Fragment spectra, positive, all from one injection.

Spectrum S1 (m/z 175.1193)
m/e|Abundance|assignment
60.0561|70.0|
70.0654|100.0|C4H8N+
71.0688|4.0|
72.0811|4.8|C4H10N+
84.0809|2.7|
112.0871|8.4|C5H10N3+
113.0711|10.6|C5H9N2O+
115.0868|4.9|C5H11N2O+
116.0708|63.7|C5H10NO2+ from *CCCC(N)C(=O)O
117.0741|3.7|
130.0978|24.1|C5H12N3O+
157.1085|4.6|C6H13N4O+
158.0926|20.0|C6H12N3O2+
159.0766|15.4|
175.1193|78.7|precursor
Interpretation: [M+H]+ of Arginine (C6H14N4O2); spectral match. N=C(N)NCCCC(N)C(=O)O. Belongs to Carboxylic acids and derivatives. Retention time: 0.2 min.

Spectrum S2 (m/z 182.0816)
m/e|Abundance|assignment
69.0339|2.3|
72.9374|2.4|
91.0543|5.5|C7H7+
113.9639|21.3|
119.0494|21.1|C8H7O+
123.0443|34.2|C7H7O2+
124.0477|2.5|
131.9746|3.4|
136.0761|100.0|C8H10NO+
137.0794|8.9|
141.9589|5.8|
147.0444|19.1|C9H7O2+
159.9693|2.6|
165.0549|44.8|C9H9O3+
166.0581|4.7|
182.0816|4.9|precursor
Interpretation: [M+H]+ of Tyrosine (C9H11NO3); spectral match. c1(CC(N)C(=O)O)ccc(O)cc1. Class: Organic acids and derivatives / Carboxylic acids and derivatives. Retention time: 0.3 min.

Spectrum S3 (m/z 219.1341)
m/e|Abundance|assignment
60.0448|94.6|C2H6NO+
61.0482|2.1|
69.0702|2.5|C5H9+
72.0811|9.2|C4H10N+
74.0603|4.7|C3H8NO+
86.0966|92.4|C5H12N+
87.0554|9.4|C3H7N2O+
87.0999|5.6|
105.0660|3.8|C3H9N2O2+
128.1073|8.3|C7H14NO+
132.1022|100.0|C6H14NO2+
133.1055|7.1|
173.1288|95.3|C8H17N2O2+
174.1322|7.0|
201.1239|9.1|C9H17N2O3+
219.1341|20.5|precursor
Interpretation: Level 2: Serylleucine | C9H18N2O4 | [M+H]+ | CC(C)CC(NC(=O)C(N)CO)C(=O)O Ambiguous: Ser-Ile (CCC(C)C(NC(=O)C(N)CO)C(=O)O) fits too. Class: Organic acids and derivatives > Carboxylic acids and derivatives. Retention time: 0.5 min.

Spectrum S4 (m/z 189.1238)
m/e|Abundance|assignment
69.0702|3.6|
75.0556|24.6|C2H7N2O+
86.0965|100.0|C5H12N+
87.0999|5.2|
123.0555|7.6|C6H7N2O+
124.0589|2.4|
126.0301|5.0|
132.1022|52.1|C6H14NO2+
133.1055|3.4|
143.1182|79.4|C7H15N2O+
144.0407|3.2|
144.1214|6.4|
189.1237|3.9|precursor
Interpretation: Ion C8H17N2O3+, likely [M+H]+ of C8H16N2O3; structure open. Class: Carboxylic acids and derivatives. Estimated probability 0.96. Retention time: 0.6 min.
Possible structures for C8H16N2O3 [M+H]+ (probability): Gly-Ile, CCC(C)C(NC(=O)CN)C(=O)O 15% | Gly-Leu, CC(C)CC(NC(=O)CN)C(=O)O 12% | other 73%

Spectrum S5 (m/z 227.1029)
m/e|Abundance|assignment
70.0655|48.3|C4H8N+ pyrrolinium (proline/pyrrolidine immonium)
84.0446|55.3|C4H6NO+ from *C1CCC(=O)N1
84.0810|2.1|C5H10N+
85.0479|2.7|
86.0966|2.1|C5H12N+
110.0715|5.3|
116.0709|100.0|C5H10NO2+
117.0741|5.5|
130.0867|8.9|
181.0974|15.5|C9H13N2O2+
182.1010|2.1|
209.0925|12.9|C10H13N2O3+
210.0587|5.5|
227.1028|24.9|precursor
Interpretation: Neutral formula C10H14N2O4 ([M+H]+); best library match PyroGlu-Pro, SMILES O=C1CCC(C(=O)N2CCCC2C(=O)O)N1. Class: Carboxylic acids and derivatives. Retention time: 0.6 min.

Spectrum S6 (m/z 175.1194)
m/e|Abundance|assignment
55.9349|2.7|
60.0561|70.7|
70.0654|88.4|C4H8N+
71.0688|4.3|
72.0810|11.6|C4H10N+
84.0809|3.6|
87.0442|5.4|
97.0077|2.7|
106.9921|9.8|
112.0871|9.3|C5H10N3+
113.0712|8.6|C5H9N2O+
114.0551|2.1|
115.0867|4.4|C5H11N2O+
116.0708|68.5|C5H10NO2+
117.0741|4.5|
118.0865|3.0|
125.0029|9.8|
128.9510|13.9|
129.1025|3.0|
130.0978|23.1|C5H12N3O+
133.9273|2.2|
135.9459|5.9|
146.9615|5.4|
153.9560|2.3|
157.1086|4.8|C6H13N4O+
158.0029|4.7|
158.0925|22.9|C6H12N3O2+
159.0765|13.2|
175.1193|100.0|precursor
Interpretation: [M+H]+ of C6H14N4O2. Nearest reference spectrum Arginine, N=C(N)NCCCC(N)C(=O)O; the fit is partial, so an isomer is as likely. Belongs to Organic acids and derivatives > Carboxylic acids and derivatives. Retention time: 0.6 min.

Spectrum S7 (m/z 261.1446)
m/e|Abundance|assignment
69.0702|3.4|
83.0606|3.1|
84.0445|47.1|C4H6NO+
85.0479|2.2|
86.0965|60.9|C5H12N+
87.0999|3.0|
102.0551|10.3|C4H8NO2+
129.0661|27.1|C5H9N2O2+
132.1022|46.5|C6H14NO2+
133.1055|3.0|
143.1182|6.6|C7H15N2O+
169.1338|3.1|
197.1290|100.0|C10H17N2O2+
198.1325|12.7|
225.1234|4.5|C11H17N2O3+
242.1500|6.2|
243.1341|45.8|C11H19N2O4+
244.1377|6.5|
Interpretation: Ion C11H21N2O5+, likely [M+H]+ of C11H20N2O5; structure open. Class: Carboxylic acids and derivatives. Estimated probability 0.99. Retention time: 0.6 min.
Possible structures for C11H20N2O5 [M+H]+ (probability): glutamylisoleucine, CCC(C)C(NC(=O)C(N)CCC(=O)O)C(=O)O 43% | Glu-Leu, CC(C)CC(NC(=O)C(N)CCC(=O)O)C(=O)O 3% | gamma-Glu-Ile, CCC(C)C(NC(=O)CCC(N)C(=O)O)C(=O)O 3% | other 51%

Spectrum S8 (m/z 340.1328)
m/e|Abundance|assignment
62.0551|2.1|
69.0362|2.2|
69.0451|6.6|C3H5N2+
70.0654|5.1|C4H8N+
79.8738|2.3|
84.0810|5.2|C5H10N+
85.0285|3.3|
86.0965|3.6|
107.0492|17.3|C7H7O+
110.0715|39.9|C5H8N3+
116.0709|4.8|C5H10NO2+
120.0810|4.7|C8H10N+
122.0605|3.8|
126.0375|4.4|C6H8NS+
130.0651|3.0|
132.1023|4.4|C6H14NO2+
143.0639|4.1|C6H11N2S+
155.0428|4.5|
156.0768|5.2|C6H10N3O2+
160.0428|11.2|C6H10NO2S+
163.0869|3.2|
189.0696|100.0|C7H13N2O2S+
190.0729|7.6|
191.0818|4.3|C10H11N2O2+
201.0699|2.9|
210.0505|3.2|
229.0645|12.5|C9H13N2O3S+
277.1005|3.4|
278.1022|6.6|
295.1109|8.2|C14H19N2O3S+
296.1127|3.0|
305.0959|6.4|C15H17N2O3S+
306.0973|7.1|
323.1059|57.4|C15H19N2O4S+
324.1088|20.1|
325.7841|2.7|
Interpretation: Ion C15H22N3O4S+, likely [M+H]+ of C15H21N3O4S; structure open. Estimated probability 0.83. Retention time: 0.6 min.
Possible structures for C15H21N3O4S [M+H]+ (probability): CC1(C)SC(CNC(=O)C(N)c2ccc(O)cc2)NC1C(=O)O 45% | CC1(C)SC(C(N)C(=O)NCc2ccc(O)cc2)NC1C(=O)O (in silico) 4% | other 51%

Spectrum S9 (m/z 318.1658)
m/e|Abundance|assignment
70.0655|3.3|
86.0966|46.9|C5H12N+
87.0999|2.5|
88.0394|5.1|C3H6NO2+
129.1023|3.0|
136.0761|5.1|C8H10NO+
138.0918|4.4|C8H12NO+
141.1026|6.2|C7H13N2O+
156.1019|4.7|C8H14NO2+
183.1131|9.5|C9H15N2O2+
184.0972|2.9|
189.1239|2.2|
201.1239|100.0|C9H17N2O3+
202.1275|11.1|
203.1391|4.4|C9H19N2O3+
229.1184|13.8|C10H17N2O4+
Interpretation: Ion C13H24N3O6+, likely [M+H]+ of C13H23N3O6; structure open. Class: Polypeptides. Estimated probability 0.97. Retention time: 0.7 min.
Possible structures for C13H23N3O6 [M+H]+ (probability): Asp-Leu-Ala, CC(C)CC(NC(=O)C(N)CC(=O)O)C(=O)NC(C)C(=O)O 12% | Asp-Ile-Ala, CCC(C)C(NC(=O)C(N)CC(=O)O)C(=O)NC(C)C(=O)O 7% | other 81%

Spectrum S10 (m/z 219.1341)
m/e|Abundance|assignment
55.0548|5.2|C4H7+
60.0449|55.3|C2H6NO+
70.0292|10.9|C3H4NO+
72.0811|71.4|C4H10N+
74.0604|12.4|C3H8NO+
80.9019|5.5|
84.0446|5.6|C4H6NO+
84.0811|13.4|C5H10N+
86.0967|24.2|C5H12N+
87.0441|7.0|C4H7O2+
90.0550|32.2|C3H8NO2+
90.9767|42.4|
91.8900|7.3|
91.8925|7.4|
114.0917|8.9|C6H12NO+
129.1027|15.6|C6H13N2O+
132.1023|100.0|C6H14NO2+
147.0956|6.6|
154.9421|9.8|
155.0822|7.6|C7H11N2O2+
159.1128|36.4|C7H15N2O2+
172.9532|10.9|
173.1289|13.1|C8H17N2O2+
175.0870|7.7|
180.8845|5.5|
184.0973|9.2|C9H14NO3+
187.1085|6.9|C8H15N2O3+
202.1081|11.7|C9H16NO4+
219.1342|15.7|precursor
Interpretation: Ion C9H19N2O4+, likely [M+H]+ of C9H18N2O4; structure open. Class: Carboxylic acids and derivatives. Estimated probability 0.97. Retention time: 0.7 min.

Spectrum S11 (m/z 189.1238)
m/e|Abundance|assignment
59.0496|4.7|C3H7O+
60.0842|2.7|
64.9069|2.1|
72.0811|45.9|C4H10N+
73.0303|2.6|
75.0559|3.5|
80.8738|2.6|
83.9529|2.8|
84.0809|5.6|C5H10N+
84.1204|2.9|
84.9599|3.1|
86.0966|100.0|C5H12N+
87.1000|3.8|
88.9527|3.0|
90.9478|2.6|
93.0698|2.9|
103.9556|4.8|
105.9631|54.2|
118.9496|5.5|
121.9663|28.7|
121.9732|4.1|
126.0917|3.3|
129.1026|19.3|C6H13N2O+
130.0867|5.0|C6H12NO2+
132.1023|71.2|C6H14NO2+
133.1061|3.0|
143.1182|37.4|C7H15N2O+
144.9825|4.6|
148.9774|4.6|
149.9529|17.0|
166.9814|3.5|
167.9632|4.3|
167.9777|3.8|
168.0087|2.7|
189.1240|3.8|precursor
Interpretation: Ion C8H17N2O3+, likely [M+H]+ of C8H16N2O3; structure open. Class: Carboxylic acids and derivatives. Estimated probability 0.96. Retention time: 0.7 min.
Possible structures for C8H16N2O3 [M+H]+ (probability): Gly-Leu, CC(C)CC(NC(=O)CN)C(=O)O 21% | Gly-Ile, CCC(C)C(NC(=O)CN)C(=O)O 16% | other 63%

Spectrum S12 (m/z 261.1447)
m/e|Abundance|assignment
56.0499|3.4|
84.0446|61.2|C4H6NO+
84.0809|5.4|C5H10N+
84.9598|4.1|
86.0966|91.1|C5H12N+
87.0999|5.6|
101.0710|5.0|C4H9N2O+
102.0551|15.4|C4H8NO2+
129.0660|9.0|C5H9N2O2+
129.1026|15.6|C6H13N2O+
132.1023|100.0|C6H14NO2+
133.1054|4.9|
138.9934|3.7|
139.1316|3.8|
141.0662|8.5|C6H9N2O2+
143.8592|4.3|
169.7959|3.5|
197.1290|87.9|C10H17N2O2+
198.1328|4.4|
225.1240|12.1|C11H17N2O3+
237.9083|8.1|
243.1343|66.7|C11H19N2O4+
244.1379|7.5|
Interpretation: Ion C11H21N2O5+, likely [M+H]+ of C11H20N2O5; structure open. Class: Carboxylic acids and derivatives. Estimated probability 0.97. Retention time: 0.8 min.
Possible structures for C11H20N2O5 [M+H]+ (probability): glutamylisoleucine, CCC(C)C(NC(=O)C(N)CCC(=O)O)C(=O)O 43% | Glu-Leu, CC(C)CC(NC(=O)C(N)CCC(=O)O)C(=O)O 3% | gamma-Glu-Ile, CCC(C)C(NC(=O)CCC(N)C(=O)O)C(=O)O 3% | other 51%

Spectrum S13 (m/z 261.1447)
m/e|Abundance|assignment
69.0702|3.2|
72.0812|2.2|
84.0446|29.5|C4H6NO+
86.0966|100.0|C5H12N+
87.0998|5.2|
102.0551|4.4|C4H8NO2+
130.0502|16.6|C5H8NO3+
132.1023|59.7|C6H14NO2+
133.1056|3.9|
148.0610|2.3|
170.1177|3.8|C9H16NO2+
183.1131|2.3|
189.1237|2.1|
198.1130|15.7|C10H16NO3+
243.1341|2.1|C11H19N2O4+
244.1177|9.0|C11H18NO5+
261.1443|13.2|precursor
Interpretation: Neutral formula C11H20N2O5 ([M+H]+); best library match gamma-Glutamylleucine, SMILES CC(C)CC(NC(=O)CCC(N)C(=O)O)C(=O)O. Regioisomers cannot be ruled out by MS2. Compound class: Organic acids and derivatives > Carboxylic acids and derivatives. Retention time: 1.0 min.

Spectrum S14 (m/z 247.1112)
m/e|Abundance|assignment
55.0547|2.6|
70.0292|2.5|
72.0811|29.5|C4H10N+
84.9600|6.2|
85.0108|26.1|C4H5S+
86.0966|10.1|C5H12N+
97.9231|2.4|
98.0966|3.8|
102.0374|100.0|C4H8NS+
103.1057|2.5|
106.0503|4.1|C3H8NO3+
116.0709|2.6|
118.0865|38.9|C5H12NO2+
124.0875|3.2|
130.0691|2.8|
132.1022|4.2|C6H14NO2+
144.1022|16.1|C7H14NO2+
158.0638|22.6|C7H12NOS+
192.9115|3.8|
201.1061|22.9|C9H17N2OS+
201.1238|4.0|
206.9175|4.6|
224.9276|11.1|
247.1113|52.7|precursor
Interpretation: Ion C10H19N2O3S+, likely [M+H]+ of C10H18N2O3S; structure open. Class: Carboxylic acids and derivatives. Estimated probability 0.99. Retention time: 1.0 min.
Possible structures for C10H18N2O3S [M+H]+ (probability): CC1NC(C(=O)NC(C(=O)O)C(C)C)CS1 (in silico) 4% | C=CSCC(N)C(=O)NC(C(=O)O)C(C)C (in silico) 4% | CC(C)C(NC(=O)C1CC(S)CN1)C(=O)O 3% | other 89%

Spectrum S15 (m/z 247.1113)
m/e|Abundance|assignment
72.0447|3.0|
72.0811|32.4|C4H10N+
84.9600|2.5|
85.0108|32.2|C4H5S+
86.0966|5.2|C5H12N+
91.8904|2.9|
98.0965|5.6|C6H12N+
102.0374|100.0|C4H8NS+
103.0406|3.8|
118.0865|37.4|C5H12NO2+
124.0874|2.7|
144.1023|16.0|C7H14NO2+
158.0637|27.0|C7H12NOS+
159.0673|2.5|
201.1061|26.7|C9H17N2OS+
202.1095|2.3|
206.9173|2.6|
220.9055|2.1|
224.9271|9.9|
247.1114|47.6|precursor
Interpretation: Ion C10H19N2O3S+, likely [M+H]+ of C10H18N2O3S; structure open. Class: Carboxylic acids and derivatives. Estimated probability 0.99. Retention time: 1.2 min.
Possible structures for C10H18N2O3S [M+H]+ (probability): CC1NC(C(=O)NC(C(=O)O)C(C)C)CS1 (in silico) 4% | C=CSCC(N)C(=O)NC(C(=O)O)C(C)C (in silico) 4% | CC(C)C(NC(=O)C1CC(S)CN1)C(=O)O 3% | other 89%

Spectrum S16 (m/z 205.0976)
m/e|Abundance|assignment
118.0654|6.0|C8H8N+
132.0812|4.2|C9H10N+
144.0811|10.1|C10H10N+
146.0604|69.2|C9H8NO+
147.0637|7.4|
159.0919|8.0|C10H11N2+
170.0601|2.8|C11H8NO+
188.0711|100.0|C11H10NO2+
189.0744|11.6|
Interpretation: Level 2: Tryptophan | C11H12N2O2 | [M+H]+ | NC(Cc1c[nH]c2ccccc12)C(=O)O Could also be O=C(O)CNCc1c[nH]c2ccccc12. Class: Organoheterocyclic compounds > Indoles and derivatives. Retention time: 1.2 min.

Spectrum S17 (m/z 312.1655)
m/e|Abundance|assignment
69.0338|10.0|C4H5O+
69.0703|15.0|C5H9+
70.0655|6.2|
85.0285|100.0|C4H5O2+
86.0320|6.3|
87.0806|9.6|C5H11O+
90.9766|11.9|
97.0286|25.0|C5H5O2+
99.0442|6.7|C5H7O2+
109.0286|12.8|C6H5O2+
127.0393|29.0|C6H7O3+
145.0498|45.6|C6H9O4+
149.8075|6.9|
187.2260|6.3|
192.9121|7.8|
193.8081|6.1|
215.1055|7.3|
225.0148|7.0|
248.9006|24.7|
290.8791|6.6|
Interpretation: Ion C12H26NO8+, likely [M+NH4]+ of C12H22O8; structure open. Estimated probability 0.94. Retention time: 1.9 min.

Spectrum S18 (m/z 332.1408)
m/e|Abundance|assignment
70.0654|1.5|C4H8N+
72.0811|2.0|C4H10N+
74.0601|1.0|C3H8NO+
84.0445|1.1|C4H6NO+
84.0808|1.5|C5H10N+
86.0964|1.4|C5H12N+
91.8912|1.1|
110.0714|0.9|C5H8N3+
142.0767|0.8|
156.0768|1.0|C6H10N3O2+
203.0624|1.7|C11H8FN2O+
204.0696|1.3|
205.0770|1.3|
216.8763|0.8|
219.0921|0.9|C15H11N2+
231.0567|1.9|C12H8FN2O2+
231.0927|2.2|
245.1086|11.4|
246.1121|1.6|
259.8110|0.9|
268.1447|2.4|C16H18N3O+
288.1507|21.3|C16H19FN3O+
289.1538|3.9|
314.1296|1.6|C17H17FN3O2+
332.1406|100.0|precursor
Interpretation: Ion C17H19FN3O3+, likely [M+H]+ of C17H18FN3O3; structure open. Class: Quinolines and derivatives. Estimated probability 0.96. Retention time: 2.4 min.

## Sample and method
Species: Homo sapiens
Acquired on: Q Exactive
Preparation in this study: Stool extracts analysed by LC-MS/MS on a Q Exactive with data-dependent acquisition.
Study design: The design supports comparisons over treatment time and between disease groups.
Time: week 4
Clinical group: ulcerative colitis
Material: feces
Title: Untargeted Metabolomics Samples UCSD
